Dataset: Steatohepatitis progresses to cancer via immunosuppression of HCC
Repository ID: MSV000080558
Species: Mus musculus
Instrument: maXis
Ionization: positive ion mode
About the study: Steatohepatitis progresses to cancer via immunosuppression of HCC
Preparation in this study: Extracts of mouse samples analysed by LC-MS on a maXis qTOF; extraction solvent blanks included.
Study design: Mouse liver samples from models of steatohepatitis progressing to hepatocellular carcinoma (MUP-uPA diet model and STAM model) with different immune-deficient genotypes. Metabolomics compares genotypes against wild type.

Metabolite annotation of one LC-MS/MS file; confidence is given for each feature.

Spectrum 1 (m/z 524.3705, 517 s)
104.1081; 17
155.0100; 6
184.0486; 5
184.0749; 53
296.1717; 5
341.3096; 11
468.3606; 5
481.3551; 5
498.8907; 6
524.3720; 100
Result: Level 3: LPC 18:0 | C26H54NO7P | [M+H]+.
Fragment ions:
- 524.3720 = C26H55NO7P+ (precursor)
- 341.3096 = C24H39N+•
- 155.0100 = C3H8O5P+
- 104.1081 = C5H14NO+

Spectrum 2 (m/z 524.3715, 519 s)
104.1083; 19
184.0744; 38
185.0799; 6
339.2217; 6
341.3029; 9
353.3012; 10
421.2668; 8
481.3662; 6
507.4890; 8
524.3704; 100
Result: Fragments are those of a lysophosphatidylcholine. Mass fits LPC 18:0, C26H54NO7P, as [M+H]+.
Fragment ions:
- 524.3704 = C26H55NO7P+ (precursor)
- 481.3662 = C25H54O6P+ (loss of HNCO)
- 184.0744 = C5H15NO4P+
- 104.1083 = C5H14NO+

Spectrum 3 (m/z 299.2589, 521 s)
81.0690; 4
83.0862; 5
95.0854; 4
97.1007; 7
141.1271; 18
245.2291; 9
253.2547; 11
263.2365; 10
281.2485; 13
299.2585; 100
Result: The ion is C18H35O3+. Estimated probability 1.00.
Fragment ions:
- 299.2585 = C18H35O3+ (precursor)
- 281.2485 = C18H33O2+ (loss of H2O)
- 263.2365 = C18H31O+ (loss of 2 H2O)
- 253.2547 = C17H33O+ (loss of CH2O2)
- 141.1271 = C9H17O+
- 97.1007 = C7H13+
- 95.0854 = C7H11+
- 83.0862 = C6H11+
- 81.0690 = C6H9+

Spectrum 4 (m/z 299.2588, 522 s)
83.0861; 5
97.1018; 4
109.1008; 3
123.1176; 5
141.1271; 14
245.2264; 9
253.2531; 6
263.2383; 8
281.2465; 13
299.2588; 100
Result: The ion is C18H35O3+. Estimated probability 1.00.
Fragment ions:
- 299.2588 = C18H35O3+ (precursor)
- 281.2465 = C18H33O2+ (loss of H2O)
- 263.2383 = C18H31O+ (loss of 2 H2O)
- 253.2531 = C17H33O+ (loss of CH2O2)
- 245.2264 = C18H29+ (loss of 3 H2O)
- 141.1271 = C9H17O+
- 123.1176 = C9H15+
- 109.1008 = C8H13+
- 97.1018 = C7H13+
- 83.0861 = C6H11+

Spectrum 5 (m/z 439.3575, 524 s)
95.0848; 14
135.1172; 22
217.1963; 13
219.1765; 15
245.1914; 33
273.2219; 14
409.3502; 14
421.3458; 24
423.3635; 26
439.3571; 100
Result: Ion formula probably C30H47O2+. Estimated probability 0.86.
Fragment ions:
- 439.3571 = C30H47O2+ (precursor)
- 421.3458 = C30H45O+ (loss of H2O)
- 409.3502 = C29H45O+ (loss of CH2O)
- 273.2219 = C19H29O+
- 245.1914 = C17H25O+
- 217.1963 = C16H25+
- 135.1172 = C10H15+
- 95.0848 = C7H11+

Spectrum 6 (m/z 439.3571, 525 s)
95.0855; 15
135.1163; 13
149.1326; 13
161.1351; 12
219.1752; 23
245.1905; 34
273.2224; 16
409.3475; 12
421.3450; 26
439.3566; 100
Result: The ion is C30H47O2+. Estimated probability 1.00.
Fragment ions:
- 439.3566 = C30H47O2+ (precursor)
- 421.3450 = C30H45O+ (loss of H2O)
- 409.3475 = C29H45O+ (loss of CH2O)
- 273.2224 = C19H29O+
- 245.1905 = C17H25O+
- 219.1752 = C15H23O+
- 149.1326 = C11H17+
- 135.1163 = C10H15+
- 95.0855 = C7H11+

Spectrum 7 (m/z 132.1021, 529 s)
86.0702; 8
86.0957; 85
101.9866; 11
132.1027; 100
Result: Likely formula C6H13NO2 ([M+H]+, ion C6H14NO2+). Likely class: Carboxylic acids and derivatives. Estimated probability 0.98.
Fragment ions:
- 132.1027 = C6H14NO2+ (precursor)
- 86.0957 = C5H12N+ (loss of CH2O2)
Ranked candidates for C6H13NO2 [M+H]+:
- Isoleucine, CCC(C)C(N)C(=O)O 0.30
- Leucine, CC(C)CC(N)C(=O)O 0.05
- something else 0.65

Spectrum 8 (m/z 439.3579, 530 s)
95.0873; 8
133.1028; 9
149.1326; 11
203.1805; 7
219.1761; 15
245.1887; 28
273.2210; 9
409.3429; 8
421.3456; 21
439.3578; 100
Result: The ion is C30H47O2+. Estimated probability 1.00.
Fragment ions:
- 439.3578 = C30H47O2+ (precursor)
- 421.3456 = C30H45O+ (loss of H2O)
- 273.2210 = C19H29O+
- 245.1887 = C17H25O+
- 219.1761 = C15H23O+
- 203.1805 = C15H23+
- 149.1326 = C11H17+

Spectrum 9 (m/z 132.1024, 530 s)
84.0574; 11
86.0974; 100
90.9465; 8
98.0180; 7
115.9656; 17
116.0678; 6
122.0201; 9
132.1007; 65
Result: Likely formula C6H13NO2 ([M+H]+, ion C6H14NO2+). Likely class: Carboxylic acids and derivatives. Estimated probability 0.98.
Fragment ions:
- 132.1007 = C6H14NO2+ (precursor)
- 86.0974 = C5H12N+ (loss of CH2O2)
Ranked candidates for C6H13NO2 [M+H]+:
- Isoleucine, CCC(C)C(N)C(=O)O 0.21
- Leucine, CC(C)CC(N)C(=O)O 0.06
- something else 0.73

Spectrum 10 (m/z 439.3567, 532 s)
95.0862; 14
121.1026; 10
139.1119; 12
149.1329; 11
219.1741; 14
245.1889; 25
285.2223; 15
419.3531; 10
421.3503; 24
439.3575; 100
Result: The ion is C30H47O2+. Estimated probability 1.00.
Fragment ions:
- 439.3575 = C30H47O2+ (precursor)
- 421.3503 = C30H45O+ (loss of H2O)
- 285.2223 = C20H29O+
- 245.1889 = C17H25O+
- 219.1741 = C15H23O+
- 149.1329 = C11H17+
- 139.1119 = C9H15O+
- 121.1026 = C9H13+
- 95.0862 = C7H11+

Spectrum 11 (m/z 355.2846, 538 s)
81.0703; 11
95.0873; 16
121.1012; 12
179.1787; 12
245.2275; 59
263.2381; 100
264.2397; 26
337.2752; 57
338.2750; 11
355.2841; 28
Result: Lipid MG 18:2 (C21H38O4, [M+H]+), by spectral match.
Fragment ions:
- 337.2752 = C21H37O3+ (loss of H2O)
- 263.2381 = C18H31O+ (loss of C3H8O3)
- 245.2275 = C18H29+
- 179.1787 = C13H23+
- 121.1012 = C9H13+
- 81.0703 = C6H9+

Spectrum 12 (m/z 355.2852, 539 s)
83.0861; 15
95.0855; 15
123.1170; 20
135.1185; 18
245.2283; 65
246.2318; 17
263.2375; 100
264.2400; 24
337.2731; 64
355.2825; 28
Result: C21H38O4, [M+H]+: MG 18:2 or an isomer (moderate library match).
Fragment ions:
- 355.2825 = C21H39O4+ (precursor)
- 337.2731 = C21H37O3+ (loss of H2O)
- 263.2375 = C18H31O+ (loss of C3H8O3)
- 245.2283 = C18H29+
- 123.1170 = C9H15+
- 95.0855 = C7H11+
- 83.0861 = C6H11+

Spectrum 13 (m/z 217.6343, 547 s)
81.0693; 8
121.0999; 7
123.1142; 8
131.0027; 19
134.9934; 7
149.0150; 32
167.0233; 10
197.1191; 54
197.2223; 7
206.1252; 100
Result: Not annotated.

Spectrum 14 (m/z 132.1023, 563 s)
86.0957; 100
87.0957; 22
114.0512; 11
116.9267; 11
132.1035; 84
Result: Likely formula C6H13NO2 ([M+H]+, ion C6H14NO2+). Likely class: Carboxylic acids and derivatives. Estimated probability 0.95.
Fragment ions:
- 132.1035 = C6H14NO2+ (precursor)
- 86.0957 = C5H12N+ (loss of CH2O2)
Ranked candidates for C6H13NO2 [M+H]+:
- Leucine, CC(C)CC(N)C(=O)O 0.34
- something else 0.66

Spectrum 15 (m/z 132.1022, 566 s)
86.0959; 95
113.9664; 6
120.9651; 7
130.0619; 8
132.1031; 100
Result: Likely formula C6H13NO2 ([M+H]+, ion C6H14NO2+). Likely class: Carboxylic acids and derivatives. Estimated probability 0.98.
Fragment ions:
- 132.1031 = C6H14NO2+ (precursor)
- 86.0959 = C5H12N+ (loss of CH2O2)
Ranked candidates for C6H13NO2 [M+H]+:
- Isoleucine, CCC(C)C(N)C(=O)O 0.30
- Leucine, CC(C)CC(N)C(=O)O 0.04
- something else 0.66

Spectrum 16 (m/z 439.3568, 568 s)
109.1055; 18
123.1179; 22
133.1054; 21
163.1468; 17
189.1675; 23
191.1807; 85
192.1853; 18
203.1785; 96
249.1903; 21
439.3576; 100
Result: The ion is C30H47O2+. Likely class: Prenol lipids. Estimated probability 0.99.
Fragment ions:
- 439.3576 = C30H47O2+ (precursor)
- 203.1785 = C15H23+
- 191.1807 = C14H23+
- 123.1179 = C9H15+

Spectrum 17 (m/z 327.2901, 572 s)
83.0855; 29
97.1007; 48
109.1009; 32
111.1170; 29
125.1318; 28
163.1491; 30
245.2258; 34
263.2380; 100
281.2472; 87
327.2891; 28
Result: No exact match. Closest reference: FA 18:2 ethyl ester ([M+H]+ 309.2788), shifted by +18.0106 (+H2O). 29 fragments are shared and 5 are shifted. Ion formula C20H39O3+. The formula is firmer than the structure.
Fragment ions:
- 327.2891 = C20H39O3+ (precursor)
- 281.2472 = C18H33O2+ (loss of C2H6O)
- 263.2380 = C18H31O+ (loss of C2H8O2)
- 245.2258 = C18H29+ (loss of C2H10O3)
- 163.1491 = C12H19+
- 125.1318 = C9H17+
- 111.1170 = C8H15+
- 109.1009 = C8H13+
- 97.1007 = C7H13+
- 83.0855 = C6H11+

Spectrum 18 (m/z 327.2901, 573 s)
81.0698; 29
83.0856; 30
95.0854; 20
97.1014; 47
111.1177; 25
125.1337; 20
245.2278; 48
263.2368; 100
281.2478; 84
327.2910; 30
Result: Level 3: related to FA 18:2 ethyl ester, with +H2O (+18.0106 Da). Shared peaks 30, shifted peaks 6. Ion formula C20H39O3+. Most simply water added: a hydrated form, or a less dehydrated ion of the same compound, position undetermined. The scaffold is a hypothesis.
Fragment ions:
- 327.2910 = C20H39O3+ (precursor)
- 281.2478 = C18H33O2+ (loss of C2H6O)
- 263.2368 = C18H31O+ (loss of C2H8O2)
- 245.2278 = C18H29+ (loss of C2H10O3)
- 125.1337 = C9H17+
- 111.1177 = C8H15+
- 97.1014 = C7H13+
- 95.0854 = C7H11+
- 83.0856 = C6H11+
- 81.0698 = C6H9+

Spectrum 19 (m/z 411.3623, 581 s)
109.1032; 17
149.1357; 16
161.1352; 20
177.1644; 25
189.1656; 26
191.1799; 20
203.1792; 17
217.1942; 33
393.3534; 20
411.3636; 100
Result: The ion is C29H47O+. Estimated probability 1.00.
Fragment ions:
- 411.3636 = C29H47O+ (precursor)
- 393.3534 = C29H45+ (loss of H2O)
- 217.1942 = C16H25+
- 203.1792 = C15H23+
- 191.1799 = C14H23+
- 177.1644 = C13H21+

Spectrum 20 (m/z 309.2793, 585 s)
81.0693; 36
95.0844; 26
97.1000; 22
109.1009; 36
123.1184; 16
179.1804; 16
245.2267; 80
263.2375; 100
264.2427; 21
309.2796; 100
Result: Likely formula C20H36O2 ([M+H]+, ion C20H37O2+). Likely class: Fatty Acyls. Estimated probability 0.95.
Fragment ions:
- 309.2796 = C20H37O2+ (precursor)
- 263.2375 = C18H31O+ (loss of C2H6O)
- 245.2267 = C18H29+ (loss of C2H8O2)
- 179.1804 = C13H23+
- 109.1009 = C8H13+
- 81.0693 = C6H9+

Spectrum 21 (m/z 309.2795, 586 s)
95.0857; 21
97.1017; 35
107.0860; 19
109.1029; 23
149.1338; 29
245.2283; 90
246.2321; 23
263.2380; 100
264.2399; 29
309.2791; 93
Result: Likely formula C20H36O2 ([M+H]+, ion C20H37O2+). Likely class: Fatty Acyls. Estimated probability 0.96.
Fragment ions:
- 309.2791 = C20H37O2+ (precursor)
- 263.2380 = C18H31O+ (loss of C2H6O)
- 245.2283 = C18H29+ (loss of C2H8O2)
- 149.1338 = C11H17+
- 107.0860 = C8H11+
- 97.1017 = C7H13+
- 95.0857 = C7H11+

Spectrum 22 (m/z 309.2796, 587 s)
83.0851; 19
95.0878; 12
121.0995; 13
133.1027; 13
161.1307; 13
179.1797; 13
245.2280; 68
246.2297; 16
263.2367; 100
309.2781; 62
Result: Likely formula C20H36O2 ([M+H]+, ion C20H37O2+). Likely class: Fatty Acyls. Estimated probability 0.95.
Fragment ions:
- 309.2781 = C20H37O2+ (precursor)
- 263.2367 = C18H31O+ (loss of C2H6O)
- 245.2280 = C18H29+ (loss of C2H8O2)
- 179.1797 = C13H23+
- 83.0851 = C6H11+

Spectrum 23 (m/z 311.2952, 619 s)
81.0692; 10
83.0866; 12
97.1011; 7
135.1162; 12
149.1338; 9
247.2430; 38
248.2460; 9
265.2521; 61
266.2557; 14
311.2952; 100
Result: Likely formula C20H38O2 ([M+H]+, ion C20H39O2+). Likely class: Fatty Acyls. Estimated probability 0.97.
Fragment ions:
- 311.2952 = C20H39O2+ (precursor)
- 265.2521 = C18H33O+ (loss of C2H6O)
- 247.2430 = C18H31+ (loss of C2H8O2)
- 149.1338 = C11H17+
- 135.1162 = C10H15+
- 97.1011 = C7H13+
- 83.0866 = C6H11+
- 81.0692 = C6H9+

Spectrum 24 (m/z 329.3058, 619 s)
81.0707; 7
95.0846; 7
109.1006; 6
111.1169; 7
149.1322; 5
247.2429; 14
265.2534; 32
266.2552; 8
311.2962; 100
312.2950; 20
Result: Level 3: related to the [M+H]+ ion of Methyl 12-hydroxyoctadecanoate, CCCCCCC(O)CCCCCCCCCCC(=O)OC, with +CH2 (+14.0157 Da). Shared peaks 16, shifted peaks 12. So [M+H]+ of C20H40O3. Treat the relationship as a lead only.
Fragment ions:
- 311.2962 = C20H39O2+ (loss of H2O)
- 265.2534 = C18H33O+ (loss of C2H8O2)
- 247.2429 = C18H31+ (loss of C2H10O3)
- 149.1322 = C11H17+
- 111.1169 = C8H15+
- 109.1006 = C8H13+
- 95.0846 = C7H11+
- 81.0707 = C6H9+

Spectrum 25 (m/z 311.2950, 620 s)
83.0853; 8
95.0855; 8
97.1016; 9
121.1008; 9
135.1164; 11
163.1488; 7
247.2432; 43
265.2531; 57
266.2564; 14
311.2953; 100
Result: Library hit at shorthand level: FA 18:1 ethyl ester | C20H38O2 | [M+H]+. Double-bond position and branching are not determined. Co-elutes with 24, which gives this ion as a fragment: possibly formed in the source.
Fragment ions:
- 311.2953 = C20H39O2+ (precursor)
- 265.2531 = C18H33O+ (loss of C2H6O)
- 247.2432 = C18H31+ (loss of C2H8O2)
- 163.1488 = C12H19+
- 135.1164 = C10H15+
- 121.1008 = C9H13+
- 97.1016 = C7H13+
- 95.0855 = C7H11+
- 83.0853 = C6H11+

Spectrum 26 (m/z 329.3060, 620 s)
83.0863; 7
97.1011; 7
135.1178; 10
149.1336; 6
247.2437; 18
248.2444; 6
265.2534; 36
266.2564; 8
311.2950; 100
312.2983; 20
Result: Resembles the [M+H]+ spectrum of Methyl 12-hydroxyoctadecanoate (CCCCCCC(O)CCCCCCCCCCC(=O)OC, m/z 315.2894); the precursor differs by +CH2. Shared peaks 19, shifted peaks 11. Likely C20H40O3, observed as [M+H]+. Likely change: one more CH2 (methylated form or homolog). The scaffold is a hypothesis.
Fragment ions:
- 311.2950 = C20H39O2+ (loss of H2O)
- 265.2534 = C18H33O+ (loss of C2H8O2)
- 247.2437 = C18H31+ (loss of C2H10O3)
- 149.1336 = C11H17+
- 135.1178 = C10H15+
- 97.1011 = C7H13+
- 83.0863 = C6H11+

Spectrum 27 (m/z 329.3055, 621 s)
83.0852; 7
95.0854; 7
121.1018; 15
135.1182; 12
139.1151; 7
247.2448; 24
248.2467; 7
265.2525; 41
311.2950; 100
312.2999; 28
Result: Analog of Methyl 12-hydroxyoctadecanoate (CCCCCCC(O)CCCCCCCCCCC(=O)OC); mass difference +14.0157, +CH2. (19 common, 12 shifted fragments) Likely C20H40O3, observed as [M+H]+. Most simply one more CH2 (methylated form or homolog), position undetermined. Treat the relationship as a lead only.
Fragment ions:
- 311.2950 = C20H39O2+ (loss of H2O)
- 265.2525 = C18H33O+ (loss of C2H8O2)
- 135.1182 = C10H15+
- 121.1018 = C9H13+
- 95.0854 = C7H11+
- 83.0852 = C6H11+

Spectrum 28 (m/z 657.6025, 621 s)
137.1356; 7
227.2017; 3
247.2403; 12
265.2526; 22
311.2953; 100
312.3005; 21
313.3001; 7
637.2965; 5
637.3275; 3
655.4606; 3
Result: The ion is C40H81O6+. Estimated probability 0.99.
Fragment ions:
- 311.2953 = C20H39O2+
- 265.2526 = C18H33O+

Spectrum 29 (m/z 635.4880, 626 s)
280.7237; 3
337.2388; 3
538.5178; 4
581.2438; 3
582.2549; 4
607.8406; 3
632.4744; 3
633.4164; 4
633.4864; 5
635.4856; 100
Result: Unassigned.

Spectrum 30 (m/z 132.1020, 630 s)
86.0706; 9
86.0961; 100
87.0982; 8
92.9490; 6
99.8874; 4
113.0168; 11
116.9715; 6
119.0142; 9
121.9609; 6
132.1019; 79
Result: Likely formula C6H13NO2 ([M+H]+, ion C6H14NO2+). Likely class: Carboxylic acids and derivatives. Estimated probability 0.99.
Fragment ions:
- 132.1019 = C6H14NO2+ (precursor)
- 86.0961 = C5H12N+ (loss of CH2O2)
Ranked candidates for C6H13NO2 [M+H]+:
- Leucine, CC(C)CC(N)C(=O)O 0.34
- Isoleucine, CCC(C)C(N)C(=O)O 0.03
- something else 0.63

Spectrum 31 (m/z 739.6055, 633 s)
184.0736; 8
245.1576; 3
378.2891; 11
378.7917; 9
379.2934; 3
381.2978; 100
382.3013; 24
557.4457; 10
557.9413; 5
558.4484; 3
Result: The ion is C42H84NaO8+. Estimated probability 0.97.
Fragment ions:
- 557.4457 = C32H61O7+

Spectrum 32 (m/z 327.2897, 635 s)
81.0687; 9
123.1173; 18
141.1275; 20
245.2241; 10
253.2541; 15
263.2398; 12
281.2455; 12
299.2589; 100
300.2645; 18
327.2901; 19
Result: Likely formula C20H38O3 ([M+H]+, ion C20H39O3+). Estimated probability 0.97.
Fragment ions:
- 327.2901 = C20H39O3+ (precursor)
- 299.2589 = C18H35O3+ (loss of C2H4)
- 253.2541 = C17H33O+ (loss of C3H6O2)
- 141.1275 = C9H17O+
- 123.1173 = C9H15+
Ranked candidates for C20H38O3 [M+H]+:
- ethyl 10-oxooctadecanoate, CCCCCCCCC(=O)CCCCCCCCC(=O)OCC 0.25
- something else 0.75

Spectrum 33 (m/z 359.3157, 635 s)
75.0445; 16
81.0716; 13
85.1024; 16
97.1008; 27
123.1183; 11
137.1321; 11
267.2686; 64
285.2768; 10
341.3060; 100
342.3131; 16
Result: Lipid MG 18:0 (C21H42O4, [M+H]+); chains and positions are not fixed. Estimated probability 0.93.
Fragment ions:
- 341.3060 = C21H41O3+ (loss of H2O)
- 267.2686 = C18H35O+ (loss of C3H8O3)
- 137.1321 = C10H17+
- 97.1008 = C7H13+
- 85.1024 = C6H13+
- 75.0445 = C3H7O2+

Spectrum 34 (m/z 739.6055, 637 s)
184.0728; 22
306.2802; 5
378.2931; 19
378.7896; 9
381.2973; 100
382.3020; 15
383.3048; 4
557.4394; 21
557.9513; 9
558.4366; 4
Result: The ion is C42H84NaO8+. Estimated probability 0.97.
Fragment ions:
- 381.2973 = C21H42NaO4+
- 184.0728 = C9H12O4+•

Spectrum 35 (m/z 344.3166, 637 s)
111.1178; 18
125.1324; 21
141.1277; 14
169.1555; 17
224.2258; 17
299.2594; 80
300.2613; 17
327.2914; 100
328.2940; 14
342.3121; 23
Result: The ion is C20H42NO3+. Estimated probability 0.99.
Fragment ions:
- 327.2914 = C20H39O3+ (loss of NH3)
- 299.2594 = C18H35O3+ (loss of C2H7N)
- 141.1277 = C9H17O+
- 125.1324 = C9H17+
- 111.1178 = C8H15+

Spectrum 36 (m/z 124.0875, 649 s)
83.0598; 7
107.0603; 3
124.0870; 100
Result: The ion is C6H10N3+. Estimated probability 1.00.
Fragment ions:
- 124.0870 = C6H10N3+ (precursor)
- 107.0603 = C6H7N2+ (loss of NH3)
- 83.0598 = C4H7N2+ (loss of C2H3N)

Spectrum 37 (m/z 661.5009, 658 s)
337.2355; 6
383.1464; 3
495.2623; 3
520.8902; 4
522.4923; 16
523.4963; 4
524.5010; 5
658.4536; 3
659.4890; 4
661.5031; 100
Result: Unknown.

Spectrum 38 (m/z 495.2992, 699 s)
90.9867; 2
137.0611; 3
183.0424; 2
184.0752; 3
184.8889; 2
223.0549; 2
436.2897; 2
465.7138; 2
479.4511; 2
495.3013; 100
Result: Unknown.
